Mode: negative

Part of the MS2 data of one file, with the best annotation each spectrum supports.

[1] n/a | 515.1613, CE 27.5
341.109 -> I=88 "C12H21O11- (loss of C7H10O5)"
179.055 -> I=12
179.035 -> I=9 "C9H7O4-"
173.045 -> I=100 "C7H9O5-"
155.035 -> I=11 "C7H7O4-"
137.024 -> I=17 "C7H5O3-"
135.045 -> I=9 "C8H7O2-"
119.035 -> I=9 "C4H7O4-"
113.025 -> I=9 "C5H5O3-"
111.045 -> I=22 "C6H7O2-"
101.024 -> I=12 "C4H5O3-"
93.035 -> I=52 "C6H5O-"
89.024 -> I=29 "C3H5O3-"
85.029 -> I=8 "C4H5O2-"
83.050 -> I=8 "C5H7O-"
73.029 -> I=20 "C3H5O2-"
71.014 -> I=25 "C3H3O2-"
59.014 -> I=29 "C2H3O2-"
Ion formula C19H31O16-; adduct and structure open.

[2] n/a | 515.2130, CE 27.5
381.119 -> I=10 "C18H21O9- (loss of C6H14O3)"
121.029 -> I=2
71.014 -> I=8 "C3H3O2-"
59.014 -> I=100 "C2H3O2-"
Ion formula C24H35O12-; adduct and structure open.

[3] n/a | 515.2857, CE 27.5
294.215 -> I=6
293.212 -> I=100 "C18H29O3-"
276.205 -> I=3
275.201 -> I=43 "C18H27O2-"
231.211 -> I=3
171.103 -> I=22 "C9H15O3-"
121.102 -> I=12 "C9H13-"
113.024 -> I=4 "C5H5O3-"
71.014 -> I=3
61.988 -> I=21
59.014 -> I=49 "C2H3O2-"
Ion formula C26H43O10-; adduct and structure open. Likely class: Fatty Acyls.

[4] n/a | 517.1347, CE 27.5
270.085 -> I=6
269.082 -> I=100 "C16H13O4-"
255.062 -> I=4
254.058 -> I=75 "C15H10O4-•"
253.050 -> I=4
210.068 -> I=5
209.060 -> I=3
121.030 -> I=2
87.009 -> I=2
71.014 -> I=2
61.988 -> I=19
59.014 -> I=16 "C2H3O2-"
Ion formula C25H25O12-; adduct and structure open. Likely class: Isoflavonoids.

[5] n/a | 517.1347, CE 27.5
270.085 -> I=6
269.082 -> I=100 "C16H13O4-"
255.062 -> I=4
254.058 -> I=75 "C15H10O4-•"
253.050 -> I=4
210.068 -> I=5
209.060 -> I=3
121.030 -> I=2
87.009 -> I=2
71.014 -> I=2
61.988 -> I=19
59.014 -> I=16 "C2H3O2-"
Ion formula C25H25O12-; adduct and structure open. Likely class: Isoflavonoids.
